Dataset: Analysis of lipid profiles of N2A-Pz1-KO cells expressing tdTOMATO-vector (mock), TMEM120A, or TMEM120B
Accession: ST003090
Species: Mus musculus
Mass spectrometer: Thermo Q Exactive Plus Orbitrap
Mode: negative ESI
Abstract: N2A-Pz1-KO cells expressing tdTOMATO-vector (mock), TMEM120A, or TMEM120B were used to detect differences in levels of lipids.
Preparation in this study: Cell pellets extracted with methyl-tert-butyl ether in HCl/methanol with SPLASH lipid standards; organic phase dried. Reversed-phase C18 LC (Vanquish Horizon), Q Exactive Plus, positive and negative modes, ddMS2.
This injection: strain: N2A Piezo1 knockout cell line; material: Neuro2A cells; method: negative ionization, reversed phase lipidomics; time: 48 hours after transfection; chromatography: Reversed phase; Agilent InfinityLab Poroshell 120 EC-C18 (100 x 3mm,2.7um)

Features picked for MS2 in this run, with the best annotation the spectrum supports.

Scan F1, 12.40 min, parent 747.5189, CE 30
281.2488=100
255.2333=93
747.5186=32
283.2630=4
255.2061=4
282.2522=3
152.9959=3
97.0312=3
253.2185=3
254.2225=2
PG 16:0_18:1, C40H77O10P, [M-H]-; phosphatidylglycerol (or its isomer BMP) by its class-specific fragments.
Annotated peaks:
  m/z 255.2333 C16H31O2-
  m/z 281.2488 C18H33O2-
  m/z 747.5186 C40H76O10P- (precursor)

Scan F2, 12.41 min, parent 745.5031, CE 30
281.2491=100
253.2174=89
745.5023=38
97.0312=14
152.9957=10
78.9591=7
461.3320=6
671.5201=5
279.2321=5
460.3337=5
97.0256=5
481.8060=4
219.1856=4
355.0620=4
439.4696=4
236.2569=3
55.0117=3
Head-group and chain ions give phosphatidylglycerol (or its isomer BMP): PG 16:1_18:1, C40H75O10P, [M-H]-. Chain lengths come from the fragments; sn-positions and double-bond positions are open.
Annotated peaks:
  m/z 78.9591 O3P-
  m/z 152.9957 C3H6O5P-
  m/z 253.2174 C16H29O2-
  m/z 279.2321 C18H31O2-
  m/z 281.2491 C18H33O2-
  m/z 745.5023 C40H74O10P- (precursor)

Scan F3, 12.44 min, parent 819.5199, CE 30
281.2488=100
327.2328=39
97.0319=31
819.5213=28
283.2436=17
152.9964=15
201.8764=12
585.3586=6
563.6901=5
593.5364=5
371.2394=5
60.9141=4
phosphatidylglycerol (or its isomer BMP); PG 18:1_22:6; C46H77O10P; [M-H]-.
Annotated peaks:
  m/z 152.9964 C3H6O5P-
  m/z 281.2488 C18H33O2-
  m/z 283.2436 C21H31-
  m/z 371.2394 C27H31O-
  m/z 585.3586 C31H54O8P-
  m/z 819.5213 C46H76O10P- (precursor)

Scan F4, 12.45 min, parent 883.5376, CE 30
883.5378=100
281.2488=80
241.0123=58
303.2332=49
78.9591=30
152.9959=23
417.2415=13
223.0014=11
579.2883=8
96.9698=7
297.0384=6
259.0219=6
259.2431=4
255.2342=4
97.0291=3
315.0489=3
Head-group and chain ions give phosphatidylinositol: PI 18:1_20:4, C47H81O13P, [M-H]-. Chain lengths come from the fragments; sn-positions and double-bond positions are open.
Annotated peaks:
  m/z 78.9591 O3P-
  m/z 96.9698 H2O4P-
  m/z 97.0291 C5H5O2-
  m/z 152.9959 C3H6O5P-
  m/z 223.0014 C6H8O7P-
  m/z 241.0123 C6H10O8P-
  m/z 255.2342 C16H31O2-
  m/z 259.0219 C6H12O9P-
  m/z 259.2431 C19H31-
  m/z 281.2488 C18H33O2-
  m/z 303.2332 C20H31O2-
  m/z 883.5378 C47H80O13P- (precursor)

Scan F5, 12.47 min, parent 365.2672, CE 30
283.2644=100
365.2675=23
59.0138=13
Ion formula C20H38NaO4-; adduct and structure open. Another ion of the same compound would help confirm this.
Annotated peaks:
  m/z 59.0138 C2H3O2-
  m/z 283.2644 C18H35O2-
  m/z 365.2675 C20H38NaO4- (precursor)

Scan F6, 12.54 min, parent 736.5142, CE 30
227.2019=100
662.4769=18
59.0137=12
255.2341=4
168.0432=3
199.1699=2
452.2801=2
Head-group and chain ions give phosphatidylcholine: PC 14:0_14:0, C36H72NO8P, [M+CH3COO]-.
Annotated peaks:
  m/z 59.0137 C2H3O2-
  m/z 227.2019 C14H27O2-
  m/z 662.4769 C35H69NO8P-

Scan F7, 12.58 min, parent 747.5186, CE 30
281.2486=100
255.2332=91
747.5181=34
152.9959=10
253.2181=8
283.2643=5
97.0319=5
Level 3: PG 16:0_18:1 | C40H77O10P | [M-H]-.
Annotated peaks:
  m/z 152.9959 C3H6O5P-
  m/z 253.2181 C16H29O2-
  m/z 255.2332 C16H31O2-
  m/z 281.2486 C18H33O2-
  m/z 283.2643 C18H35O2-
  m/z 747.5181 C40H76O10P- (precursor)

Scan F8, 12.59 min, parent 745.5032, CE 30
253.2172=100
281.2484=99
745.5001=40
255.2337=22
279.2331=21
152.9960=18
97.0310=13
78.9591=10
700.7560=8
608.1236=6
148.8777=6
phosphatidylglycerol (or its isomer BMP); PG 16:1_18:1; C40H75O10P; [M-H]-.
Annotated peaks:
  m/z 78.9591 O3P-
  m/z 152.9960 C3H6O5P-
  m/z 253.2172 C16H29O2-
  m/z 255.2337 C16H31O2-
  m/z 279.2331 C18H31O2-
  m/z 281.2484 C18H33O2-
  m/z 745.5001 C40H74O10P- (precursor)

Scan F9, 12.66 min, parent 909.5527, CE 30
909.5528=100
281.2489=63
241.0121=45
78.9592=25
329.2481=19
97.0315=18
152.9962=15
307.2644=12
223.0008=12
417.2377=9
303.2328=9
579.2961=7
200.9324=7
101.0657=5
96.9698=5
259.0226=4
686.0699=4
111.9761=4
Lipid: PI 40:6 (C49H83O13P, [M-H]-). Sum composition; the individual chains are not resolved.
Annotated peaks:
  m/z 78.9592 O3P-
  m/z 96.9698 H2O4P-
  m/z 152.9962 C3H6O5P-
  m/z 223.0008 C6H8O7P-
  m/z 241.0121 C6H10O8P-
  m/z 259.0226 C6H12O9P-
  m/z 281.2489 C18H33O2-
  m/z 303.2328 C20H31O2-
  m/z 307.2644 C20H35O2-
  m/z 329.2481 C22H33O2-
  m/z 579.2961 C27H48O11P-
  m/z 909.5528 C49H82O13P- (precursor)

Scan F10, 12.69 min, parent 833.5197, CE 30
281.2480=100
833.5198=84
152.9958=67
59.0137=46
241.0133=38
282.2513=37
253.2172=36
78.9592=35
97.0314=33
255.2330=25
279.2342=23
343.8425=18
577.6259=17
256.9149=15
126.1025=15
Level 3: PI 34:2 | C43H79O13P | [M-H]-. Sum composition; the individual chains are not resolved.
Annotated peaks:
  m/z 59.0137 C2H3O2-
  m/z 78.9592 O3P-
  m/z 152.9958 C3H6O5P-
  m/z 253.2172 C16H29O2-
  m/z 255.2330 C16H31O2-
  m/z 279.2342 C18H31O2-
  m/z 281.2480 C18H33O2-
  m/z 833.5198 C43H78O13P- (precursor)

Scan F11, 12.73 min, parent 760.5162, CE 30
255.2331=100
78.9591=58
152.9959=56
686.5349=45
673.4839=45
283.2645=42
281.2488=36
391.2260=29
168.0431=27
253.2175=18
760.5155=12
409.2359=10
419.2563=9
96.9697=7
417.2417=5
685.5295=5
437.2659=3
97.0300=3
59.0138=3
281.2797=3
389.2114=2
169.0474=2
Lipid: PS 34:1 (C40H76NO10P, [M-H]-).
Annotated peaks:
  m/z 78.9591 O3P-
  m/z 96.9697 H2O4P-
  m/z 152.9959 C3H6O5P-
  m/z 168.0431 C4H11NO4P-
  m/z 253.2175 C16H29O2-
  m/z 255.2331 C16H31O2-
  m/z 281.2488 C18H33O2-
  m/z 283.2645 C18H35O2-
  m/z 419.2563 C21H40O6P-
  m/z 673.4839 C37H70O8P-
  m/z 760.5155 C40H75NO10P- (precursor)

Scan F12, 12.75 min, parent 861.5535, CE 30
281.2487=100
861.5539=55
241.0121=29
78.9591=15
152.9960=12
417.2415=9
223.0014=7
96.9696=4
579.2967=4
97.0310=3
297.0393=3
Fragments are those of a phosphatidylinositol. Mass fits PI 18:1_18:1, C45H83O13P, as [M-H]-. Double-bond positions are not determined.
Annotated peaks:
  m/z 78.9591 O3P-
  m/z 152.9960 C3H6O5P-
  m/z 223.0014 C6H8O7P-
  m/z 241.0121 C6H10O8P-
  m/z 281.2487 C18H33O2-
  m/z 861.5539 C45H82O13P- (precursor)

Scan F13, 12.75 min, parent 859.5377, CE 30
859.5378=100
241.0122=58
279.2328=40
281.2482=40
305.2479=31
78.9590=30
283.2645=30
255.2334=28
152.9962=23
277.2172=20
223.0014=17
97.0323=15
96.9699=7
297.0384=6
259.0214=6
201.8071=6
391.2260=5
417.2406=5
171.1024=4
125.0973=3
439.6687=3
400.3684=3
phosphatidylinositol; PI 36:3; C45H81O13P; [M-H]-.
Annotated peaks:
  m/z 78.9590 O3P-
  m/z 96.9699 H2O4P-
  m/z 125.0973 C8H13O-
  m/z 152.9962 C3H6O5P-
  m/z 171.1024 C9H15O3-
  m/z 223.0014 C6H8O7P-
  m/z 241.0122 C6H10O8P-
  m/z 255.2334 C16H31O2-
  m/z 259.0214 C6H12O9P-
  m/z 277.2172 C18H29O2-
  m/z 279.2328 C18H31O2-
  m/z 281.2482 C18H33O2-
  m/z 283.2645 C18H35O2-
  m/z 305.2479 C20H33O2-
  m/z 417.2406 C21H38O6P-
  m/z 859.5378 C45H80O13P- (precursor)

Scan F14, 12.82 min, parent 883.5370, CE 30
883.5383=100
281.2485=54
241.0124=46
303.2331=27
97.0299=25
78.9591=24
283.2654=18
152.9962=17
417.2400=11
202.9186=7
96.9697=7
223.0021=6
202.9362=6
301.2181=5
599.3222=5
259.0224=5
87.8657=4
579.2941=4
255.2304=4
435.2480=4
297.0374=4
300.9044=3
Fragments are those of a phosphatidylinositol. Mass fits PI 18:1_20:4, C47H81O13P, as [M-H]-.
Annotated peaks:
  m/z 78.9591 O3P-
  m/z 96.9697 H2O4P-
  m/z 97.0299 C5H5O2-
  m/z 152.9962 C3H6O5P-
  m/z 223.0021 C6H8O7P-
  m/z 241.0124 C6H10O8P-
  m/z 259.0224 C6H12O9P-
  m/z 281.2485 C18H33O2-
  m/z 283.2654 C18H35O2-
  m/z 297.0374 C9H14O9P-
  m/z 301.2181 C20H29O2-
  m/z 303.2331 C20H31O2-
  m/z 417.2400 C21H38O6P-
  m/z 579.2941 C27H48O11P-
  m/z 599.3222 C27H52O12P-
  m/z 883.5383 C47H80O13P- (precursor)

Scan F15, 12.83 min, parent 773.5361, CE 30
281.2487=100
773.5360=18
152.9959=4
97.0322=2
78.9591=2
[M-H]- of PG 18:1_18:1, C42H79O10P (rule-based lipid annotation).
Annotated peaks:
  m/z 152.9959 C3H6O5P-
  m/z 281.2487 C18H33O2-
  m/z 773.5360 C42H78O10P- (precursor)

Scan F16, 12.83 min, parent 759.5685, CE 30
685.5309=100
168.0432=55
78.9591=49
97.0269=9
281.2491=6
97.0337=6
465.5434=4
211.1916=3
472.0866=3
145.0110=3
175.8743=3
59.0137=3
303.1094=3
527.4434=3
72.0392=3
Likely formula C39H77N2O6P ([M+CH3COO]-, ion C41H80N2O8P-). Likely class: Sphingolipids.
Annotated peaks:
  m/z 78.9591 O3P-
  m/z 168.0432 C4H11NO4P-
  m/z 281.2491 C18H33O2-
  m/z 685.5309 C38H74N2O6P-

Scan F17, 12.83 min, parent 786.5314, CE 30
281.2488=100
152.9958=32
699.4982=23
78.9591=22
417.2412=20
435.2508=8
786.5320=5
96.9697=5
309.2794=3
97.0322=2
Lipid: PS 18:1_18:1 (C42H78NO10P, [M-H]-). Chain lengths come from the fragments; sn-positions and double-bond positions are open.
Annotated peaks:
  m/z 78.9591 O3P-
  m/z 96.9697 H2O4P-
  m/z 152.9958 C3H6O5P-
  m/z 281.2488 C18H33O2-
  m/z 435.2508 C21H40O7P-
  m/z 699.4982 C39H72O8P-
  m/z 786.5320 C42H77NO10P- (precursor)

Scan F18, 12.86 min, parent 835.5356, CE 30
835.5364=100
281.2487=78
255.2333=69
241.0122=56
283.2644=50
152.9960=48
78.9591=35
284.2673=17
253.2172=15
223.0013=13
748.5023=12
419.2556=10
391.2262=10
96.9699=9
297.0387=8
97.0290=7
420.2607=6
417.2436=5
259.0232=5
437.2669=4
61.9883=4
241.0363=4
Level 3: PI 16:0_18:1 | C43H81O13P | [M-H]-.
Annotated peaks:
  m/z 78.9591 O3P-
  m/z 96.9699 H2O4P-
  m/z 97.0290 C5H5O2-
  m/z 152.9960 C3H6O5P-
  m/z 223.0013 C6H8O7P-
  m/z 241.0122 C6H10O8P-
  m/z 241.0363 C10H9O7-
  m/z 253.2172 C16H29O2-
  m/z 255.2333 C16H31O2-
  m/z 281.2487 C18H33O2-
  m/z 283.2644 C18H35O2-
  m/z 419.2556 C21H40O6P-
  m/z 835.5364 C43H80O13P- (precursor)

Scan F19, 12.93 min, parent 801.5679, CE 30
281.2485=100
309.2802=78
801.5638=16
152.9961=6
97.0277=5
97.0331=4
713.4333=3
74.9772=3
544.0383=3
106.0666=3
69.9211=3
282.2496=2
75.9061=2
Lipid: PG 18:1_20:1 (C44H83O10P, [M-H]-).
Annotated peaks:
  m/z 152.9961 C3H6O5P-
  m/z 281.2485 C18H33O2-
  m/z 309.2802 C20H37O2-
  m/z 801.5638 C44H82O10P- (precursor)

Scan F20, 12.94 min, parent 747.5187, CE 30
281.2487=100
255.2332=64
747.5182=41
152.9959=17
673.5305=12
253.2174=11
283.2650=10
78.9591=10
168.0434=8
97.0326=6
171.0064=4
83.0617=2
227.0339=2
phosphatidylglycerol (or its isomer BMP); PG 16:0_18:1; C40H77O10P; [M-H]-.
Annotated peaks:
  m/z 78.9591 O3P-
  m/z 152.9959 C3H6O5P-
  m/z 253.2174 C16H29O2-
  m/z 255.2332 C16H31O2-
  m/z 281.2487 C18H33O2-
  m/z 283.2650 C18H35O2-
  m/z 747.5182 C40H76O10P- (precursor)

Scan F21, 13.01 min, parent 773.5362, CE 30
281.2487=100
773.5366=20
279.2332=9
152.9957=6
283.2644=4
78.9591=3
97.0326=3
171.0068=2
Lipid: PG 18:1_18:1 (C42H79O10P, [M-H]-).
Annotated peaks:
  m/z 152.9957 C3H6O5P-
  m/z 279.2332 C18H31O2-
  m/z 281.2487 C18H33O2-
  m/z 773.5366 C42H78O10P- (precursor)

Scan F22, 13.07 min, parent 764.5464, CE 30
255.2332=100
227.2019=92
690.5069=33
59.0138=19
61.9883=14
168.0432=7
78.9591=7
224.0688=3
PC 14:0_16:0, C38H76NO8P, [M+CH3COO]-; phosphatidylcholine by its class-specific fragments.
Annotated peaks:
  m/z 59.0138 C2H3O2-
  m/z 78.9591 O3P-
  m/z 168.0432 C4H11NO4P-
  m/z 227.2019 C14H27O2-
  m/z 255.2332 C16H31O2-
  m/z 690.5069 C37H73NO8P-

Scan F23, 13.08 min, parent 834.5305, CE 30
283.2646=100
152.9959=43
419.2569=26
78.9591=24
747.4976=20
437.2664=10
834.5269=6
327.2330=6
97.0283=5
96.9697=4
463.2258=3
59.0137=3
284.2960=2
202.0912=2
Head-group and chain ions give phosphatidylserine: PS 18:0_22:6, C46H78NO10P, [M-H]-.
Annotated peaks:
  m/z 78.9591 O3P-
  m/z 152.9959 C3H6O5P-
  m/z 283.2646 C18H35O2-
  m/z 437.2664 C21H42O7P-
  m/z 747.4976 C43H72O8P-
  m/z 834.5269 C46H77NO10P- (precursor)

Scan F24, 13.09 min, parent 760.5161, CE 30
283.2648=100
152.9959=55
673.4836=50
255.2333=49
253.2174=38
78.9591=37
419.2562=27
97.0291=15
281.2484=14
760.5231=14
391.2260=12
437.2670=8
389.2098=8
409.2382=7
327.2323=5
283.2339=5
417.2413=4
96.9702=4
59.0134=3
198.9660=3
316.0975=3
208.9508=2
Lipid: PS 34:1 (C40H76NO10P, [M-H]-).
Annotated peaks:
  m/z 78.9591 O3P-
  m/z 97.0291 C5H5O2-
  m/z 152.9959 C3H6O5P-
  m/z 253.2174 C16H29O2-
  m/z 255.2333 C16H31O2-
  m/z 281.2484 C18H33O2-
  m/z 283.2648 C18H35O2-
  m/z 419.2562 C21H40O6P-
  m/z 437.2670 C21H42O7P-
  m/z 673.4836 C37H70O8P-

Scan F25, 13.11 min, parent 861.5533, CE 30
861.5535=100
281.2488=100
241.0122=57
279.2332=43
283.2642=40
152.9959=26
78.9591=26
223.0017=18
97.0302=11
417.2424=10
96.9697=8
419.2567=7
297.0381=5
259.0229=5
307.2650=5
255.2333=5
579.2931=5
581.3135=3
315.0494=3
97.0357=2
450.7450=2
[M-H]- of PI 36:2, C45H83O13P (rule-based lipid annotation).
Annotated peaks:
  m/z 78.9591 O3P-
  m/z 96.9697 H2O4P-
  m/z 97.0302 C5H5O2-
  m/z 152.9959 C3H6O5P-
  m/z 223.0017 C6H8O7P-
  m/z 241.0122 C6H10O8P-
  m/z 255.2333 C16H31O2-
  m/z 259.0229 C6H12O9P-
  m/z 279.2332 C18H31O2-
  m/z 281.2488 C18H33O2-
  m/z 283.2642 C18H35O2-
  m/z 297.0381 C9H14O9P-
  m/z 307.2650 C20H35O2-
  m/z 579.2931 C27H48O11P-
  m/z 861.5535 C45H82O13P- (precursor)
